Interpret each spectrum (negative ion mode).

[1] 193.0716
dominant (above 60% of base peak): 73.0295 [C3H5O2-]; 85.0295 [C4H5O2-]; 101.0244 [C4H5O3- loss of C3H8O3]; 161.0455 [C6H9O5- loss of CH4O]
major (25-60%): 59.0138 [C2H3O2-]; 71.0139 [C3H3O2-]; 87.0088 [C3H3O3-]; 97.0295 [C5H5O2- loss of C2H8O4]; 99.0088 [C4H3O3- loss of C3H10O3]; 125.0244 [C6H5O3- loss of CH8O3]; 193.0721 [precursor]
minor (5-25%): 57.0346 [C3H5O-]; 69.0345 [C4H5O-]; 83.0138 [C4H3O2-]; 95.0139 [C5H3O2- loss of C2H10O4]; 113.0246 [C5H5O3- loss of C2H8O3]; 141.0194 [C6H5O4- loss of CH8O2]; 155.0351
-> Level 3: C7H14O6 | [M-H]- | Quebrachitol or isomer | COC1C(O)C(O)C(O)C(O)C1O Stereochemistry is not determined. Energy setting: 27.5.

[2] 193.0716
dominant (above 60% of base peak): 85.0295 [C4H5O2-]; 101.0244 [C4H5O3- loss of C3H8O3]; 161.0455 [C6H9O5- loss of CH4O]
major (25-60%): 59.0138 [C2H3O2-]; 71.0138 [C3H3O2-]; 73.0295 [C3H5O2-]; 87.0088 [C3H3O3-]; 97.0295 [C5H5O2- loss of C2H8O4]; 99.0088 [C4H3O3- loss of C3H10O3]; 125.0245 [C6H5O3- loss of CH8O3]; 193.0722 [precursor]
minor (5-25%): 69.0346 [C4H5O-]; 83.0138 [C4H3O2-]; 95.0140 [C5H3O2- loss of C2H10O4]; 113.0245 [C5H5O3- loss of C2H8O3]; 141.0194 [C6H5O4- loss of CH8O2]; 155.0349; 175.0608 [C7H11O5- loss of H2O]
-> C7H14O6, [M-H]-: Quebrachitol or an isomer (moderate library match). COC1C(O)C(O)C(O)C(O)C1O. Energy setting: 27.5.

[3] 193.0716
dominant (above 60% of base peak): 59.0138 [C2H3O2-]; 85.0295 [C4H5O2-]; 193.0733 [precursor]
major (25-60%): 71.0138 [C3H3O2-]; 73.0295 [C3H5O2-]; 87.0088 [C3H3O3-]; 99.0089 [C4H3O3- loss of C3H10O3]; 101.0244 [C4H5O3- loss of C3H8O3]; 131.0350 [C5H7O4- loss of C2H6O2]; 161.0456 [C6H9O5- loss of CH4O]; 175.0611 [C7H11O5- loss of H2O]
minor (5-25%): 57.0346 [C3H5O-]; 69.0345 [C4H5O-]; 83.0139 [C4H3O2-]; 97.0294 [C5H5O2- loss of C2H8O4]; 111.0089 [C5H3O3- loss of C2H10O3]; 125.0246 [C6H5O3- loss of CH8O3]; 141.0197 [C6H5O4- loss of CH8O2]
-> Likely formula C7H14O6 ([M-H]-, ion C7H13O6-). Confidence 0.97. Energy setting: 27.5.
Possible structures for C7H14O6 [M-H]- (probability): Quebrachitol, COC1C(O)C(O)C(O)C(O)C1O 15% | Methyl beta-galactoside, COC1OC(CO)C(O)C(O)C1O 8% | 2,5,6,7-tetrahydroxyheptanoic acid, O=C(O)C(O)CCC(O)C(O)CO 7% | 2,4,5,6-tetrahydroxyheptanoic acid, CC(O)C(O)C(O)CC(O)C(=O)O 5% | Mytilitol, CC1(O)C(O)C(O)C(O)C(O)C1O 4% | other 61%

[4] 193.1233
dominant (above 60% of base peak): 57.0345 [C3H5O-]
major (25-60%): 109.0658 [C7H9O- loss of C5H8O]; 135.0816 [C9H11O- loss of C3H6O]; 137.0972 [C9H13O- loss of C3H4O]; 193.1233 [precursor]
minor (5-25%): 69.0346 [C4H5O-]; 101.0242; 123.0816 [C8H11O- loss of C4H6O]; 161.0456
trace (below 5%): 59.0136; 71.0138; 73.0294; 83.0138; 85.0296 [C4H5O2-]; 87.0087; 99.0089; 121.0657; 141.0192
-> Ion formula C12H17O2-; adduct and structure open. Likely class: Organooxygen compounds. Confidence 0.99. Energy setting: 27.5.

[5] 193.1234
dominant (above 60% of base peak): 57.0345 [C3H5O-]
major (25-60%): 109.0660 [C7H9O- loss of C5H8O]; 135.0817 [C9H11O- loss of C3H6O]; 137.0973 [C9H13O- loss of C3H4O]; 193.1234 [precursor]
minor (5-25%): 69.0346 [C4H5O-]; 123.0817 [C8H11O- loss of C4H6O]
trace (below 5%): 59.0138; 71.0139; 73.0294; 85.0295; 99.0088; 101.0245; 121.0660; 161.0457
-> Ion formula C12H17O2-; adduct and structure open. Likely class: Organooxygen compounds. Confidence 0.99. Energy setting: 27.5.

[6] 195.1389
dominant (above 60% of base peak): 57.0345 [C3H5O-]; 195.1391 [precursor]
major (25-60%): 83.0502 [C5H7O-]
minor (5-25%): 123.0817 [C8H11O- loss of C4H8O]; 137.0973 [C9H13O- loss of C3H6O]; 139.1130 [C9H15O- loss of C3H4O]; 149.0973 [C10H13O- loss of C2H6O]; 165.1284 [C11H17O- loss of CH2O]; 177.1286 [C12H17O- loss of H2O]
trace (below 5%): 109.0658 [C7H9O- loss of C5H10O]; 111.0816; 134.0740; 135.0816 [C9H11O- loss of C3H8O]; 151.1126 [C10H15O- loss of C2H4O]; 161.0974; 167.1445 [C11H19O- loss of CO]; 179.1071 [C11H15O2- loss of CH4]
-> Ion formula C12H19O2-; adduct and structure open. Confidence 1.00. Energy setting: 27.5.

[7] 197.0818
dominant (above 60% of base peak): 121.0295 [C7H5O2- loss of C3H8O2]; 135.0816 [C9H11O- loss of CH2O3]
major (25-60%): 153.0557 [C8H9O3- loss of C2H4O]; 182.0221; 197.0818 [precursor]
minor (5-25%): 89.0032; 95.0139 [C5H3O2-]; 106.0060; 111.0450 [C6H7O2- loss of C4H6O2]; 120.0581 [C8H8O-•]; 123.0089; 137.0611 [C8H9O2- loss of C2H4O2]; 138.0323; 153.0920 [C9H13O2- loss of CO2]; 166.9984
trace (below 5%): 59.0138 [C2H3O2-]; 91.0188; 123.0451 [C7H7O2- loss of C3H6O2]
-> Likely formula C10H14O4 ([M-H]-, ion C10H13O4-). Confidence 0.98. Energy setting: 27.5.

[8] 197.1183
dominant (above 60% of base peak): 153.1285 [C10H17O- loss of CO2]
minor (5-25%): 61.9883; 97.0659 [C6H9O-]; 123.0089; 126.9050; 166.9986; 179.1076 [C11H15O2- loss of H2O]; 182.0220; 197.1178 [precursor]
trace (below 5%): 95.0139; 99.0815 [C6H11O- loss of C5H6O2]; 109.0294; 121.0296; 125.0244 [C6H5O3- loss of C5H12]; 138.0323; 153.0189; 153.0556; 154.1319
-> Ion formula C11H17O3-; adduct and structure open. Confidence 1.00. Energy setting: 27.5.

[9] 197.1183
dominant (above 60% of base peak): 197.1183 [precursor]
minor (5-25%): 123.0089; 153.1286 [C10H17O- loss of CO2]; 169.1234 [C10H17O2- loss of CO]; 182.0222
trace (below 5%): 61.9883; 65.0031 [C4HO-]; 69.0346 [C4H5O-]; 95.0141 [C5H3O2-]; 109.0295 [C6H5O2- loss of C5H12O]; 121.0297; 125.0245 [C6H5O3- loss of C5H12]; 126.9051; 153.0558 [C8H9O3- loss of C3H8]; 153.0922 [C9H13O2- loss of C2H4O]; 162.8394; 166.9987; 179.1078 [C11H15O2- loss of H2O]
-> Ion formula C11H17O3-; adduct and structure open. Confidence 1.00. Energy setting: 27.5.

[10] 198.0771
dominant (above 60% of base peak): 124.0768 [C7H10NO- loss of C2H2O3]
major (25-60%): 136.0768 [C8H10NO- loss of CH2O3]; 180.0666 [C9H10NO3- loss of H2O]
minor (5-25%): 168.0666 [C8H10NO3- loss of CH2O]; 198.0770 [precursor]
trace (below 5%): 61.9882; 108.0456; 122.0612; 125.0799; 134.0615; 138.0560; 154.0507; 181.0703
-> Likely formula C9H13NO4 ([M-H]-, ion C9H12NO4-). Confidence 0.98. Energy setting: 27.5.

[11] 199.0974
dominant (above 60% of base peak): 155.1078 [C9H15O2- loss of CO2]
minor (5-25%): 137.0973 [C9H13O- loss of CH2O3]; 199.0969 [precursor]
trace (below 5%): 79.9574; 96.9601; 99.0087; 156.1112
-> Likely formula C10H16O4 ([M-H]-, ion C10H15O4-). Confidence 0.98. Energy setting: 27.5.
Possible structures for C10H16O4 [M-H]- (probability): 2,7-dimethyloct-4-enedioic acid, CC(CC=CCC(C)C(=O)O)C(=O)O 11% | 2,6R-Dimethyl-2E-octen-1,8-dioic acid, CC(=CCCC(C)CC(=O)O)C(=O)O 7% | other 82%

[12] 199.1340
dominant (above 60% of base peak): 59.0138 [C2H3O2-]
minor (5-25%): 199.1339 [precursor]
trace (below 5%): 79.9576; 96.9599; 155.1080
-> Likely formula C11H20O3 ([M-H]-, ion C11H19O3-). Confidence 0.91. Energy setting: 27.5.

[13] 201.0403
dominant (above 60% of base peak): 201.0404 [precursor]
major (25-60%): 95.0503 [C6H7O-]; 98.0247; 113.0610 [C6H9O2- loss of C2O4]; 156.0667; 157.0505 [C7H9O4- loss of CO2]; 158.0823
minor (5-25%): 59.0138 [C2H3O2-]; 73.0295 [C3H5O2-]; 81.0346 [C5H5O-]; 85.0295 [C4H5O2-]; 86.0612; 112.0408; 114.0563; 128.0718; 129.0558 [C6H9O3- loss of C2O3]; 139.0401 [C7H7O3- loss of CH2O3]; 173.0453 [C7H9O5- loss of CO]
-> Ion formula C8H9O6-; adduct and structure open. Confidence 0.99. Energy setting: 27.5.

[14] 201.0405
dominant (above 60% of base peak): 201.0406 [precursor]
major (25-60%): 59.0138 [C2H3O2-]; 113.0609 [C6H9O2- loss of C2O4]; 157.0506 [C7H9O4- loss of CO2]
minor (5-25%): 73.0294 [C3H5O2-]; 95.0502 [C6H7O-]; 129.0557 [C6H9O3- loss of C2O3]; 173.0454 [C7H9O5- loss of CO]
trace (below 5%): 57.0343 [C3H5O-]; 58.0057; 70.9917; 71.0137 [C3H3O2-]; 83.0502 [C5H7O-]; 85.0296 [C4H5O2-]; 88.0404; 111.0088 [C5H3O3- loss of C3H6O3]; 111.0454 [C6H7O2- loss of C2H2O4]; 139.0399 [C7H7O3- loss of CH2O3]
-> Likely formula C8H10O6 ([M-H]-, ion C8H9O6-). Confidence 0.94. Energy setting: 27.5.

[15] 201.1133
dominant (above 60% of base peak): 139.1130 [C9H15O- loss of CH2O3]; 201.1133 [precursor]
major (25-60%): 183.1027 [C10H15O3- loss of H2O]
minor (5-25%): 57.0345 [C3H5O-]; 111.0815 [C7H11O- loss of C3H6O3]
trace (below 5%): 59.0138; 140.1162
-> Neutral formula C10H18O4 ([M-H]-); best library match Sebacic acid, SMILES O=C(O)CCCCCCCCC(=O)O. In shorthand, FA 10:1;O2. Energy setting: 27.5.

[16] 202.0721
dominant (above 60% of base peak): 98.0248 [C4H4NO2-]; 156.0666 [C7H10NO3- loss of CH2O2]; 158.0822 [C7H12NO3- loss of CO2]; 202.0720 [precursor]
major (25-60%): 86.0611 [C4H8NO-]; 114.0562 [C5H8NO2- loss of C3H4O3]; 128.0718 [C6H10NO2- loss of C2H2O3]
minor (5-25%): 59.0138 [C2H3O2-]; 72.0455 [C3H6NO-]; 82.0297 [C4H4NO-]; 83.0139 [C4H3O2-]; 100.0406 [C4H6NO2-]; 112.0405 [C5H6NO2- loss of C3H6O3]; 112.0768 [C6H10NO- loss of C2H2O4]; 130.0873 [C6H12NO2- loss of C2O3]; 138.0557 [C7H8NO2- loss of CH2O2 + H2O]; 140.0717 [C7H10NO2- loss of CH2O3]; 142.0508 [C6H8NO3- loss of C2H4O2]
-> Ion formula C8H12NO5-; adduct and structure open. Confidence 1.00. Energy setting: 27.5.

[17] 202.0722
dominant (above 60% of base peak): 98.0247 [C4H4NO2-]; 156.0666 [C7H10NO3- loss of CH2O2]; 158.0823 [C7H12NO3- loss of CO2]; 202.0721 [precursor]
major (25-60%): 86.0612 [C4H8NO-]; 114.0561 [C5H8NO2- loss of C3H4O3]; 128.0719 [C6H10NO2- loss of C2H2O3]
minor (5-25%): 58.0297 [C2H4NO-]; 59.0138 [C2H3O2-]; 72.0454 [C3H6NO-]; 83.0139 [C4H3O2-]; 85.0294 [C4H5O2-]; 100.0406 [C4H6NO2-]; 112.0405 [C5H6NO2- loss of C3H6O3]; 112.0768 [C6H10NO- loss of C2H2O4]; 130.0874 [C6H12NO2- loss of C2O3]; 140.0718 [C7H10NO2- loss of CH2O3]; 142.0507 [C6H8NO3- loss of C2H4O2]
-> Ion formula C8H12NO5-; adduct and structure open. Confidence 1.00. Energy setting: 27.5.

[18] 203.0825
dominant (above 60% of base peak): 116.0506 [C8H6N- loss of C3H5NO2]
major (25-60%): 74.0247 [C2H4NO2- glycinate]; 142.0662 [C10H8N- loss of CH3NO2]; 203.0826 [precursor]
minor (5-25%): 72.0091 [C2H2NO2-]; 159.0925 [C10H11N2- loss of CO2]
trace (below 5%): 117.0539; 130.0661 [C9H8N- loss of C2H3NO2]; 186.0557 [C11H8NO2- loss of NH3]
-> C11H12N2O2, seen as [M-H]-. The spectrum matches Tryptophan, NC(Cc1c[nH]c2ccccc12)C(=O)O (MSI level 2). No standard was run, so an isomer is possible. Energy setting: 27.5.

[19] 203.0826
dominant (above 60% of base peak): 116.0506 [C8H6N- loss of C3H5NO2]
major (25-60%): 74.0247 [C2H4NO2- glycinate]; 203.0825 [precursor]
minor (5-25%): 72.0091 [C2H2NO2-]; 142.0662 [C10H8N- loss of CH3NO2]; 159.0926 [C10H11N2- loss of CO2]
trace (below 5%): 117.0539; 130.0665 [C9H8N- loss of C2H3NO2]; 186.0562 [C11H8NO2- loss of NH3]
-> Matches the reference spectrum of Tryptophan. Formula C11H12N2O2, ion [M-H]-, structure NC(Cc1c[nH]c2ccccc12)C(=O)O. A positional isomer or stereoisomer could give the same spectrum. Compound class: Organoheterocyclic compounds > Indoles and derivatives. Energy setting: 27.5.

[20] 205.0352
dominant (above 60% of base peak): 125.0245 [C6H5O3- loss of CH4O4]
major (25-60%): 59.0138 [C2H3O2-]; 71.0138 [C3H3O2-]; 99.0451 [C5H7O2-]; 101.0244 [C4H5O3-]; 111.0088 [C5H3O3- loss of C2H6O4]; 115.0402 [C5H7O3- loss of C2H2O4]; 145.0144 [C5H5O5- loss of C2H4O2]; 187.0248 [C7H7O6- loss of H2O]; 205.0350 [precursor]
minor (5-25%): 71.0502 [C4H7O-]; 72.9931 [C2HO3-]; 73.0295 [C3H5O2-]; 87.0088 [C3H3O3-]; 99.0087 [C4H3O3-]; 115.0037 [C4H3O4- loss of C3H6O3]; 143.0353 [C6H7O4- loss of CH2O3]; 187.0608
-> Ion formula C7H9O7-; adduct and structure open. Confidence 1.00. Energy setting: 27.5.

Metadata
Organism listed for the study: Calliandra haematocephala
Instrument: Q Exactive
Title: Reference metabolome of Calliandra haematocephala, several tissues, redundant spectra removed
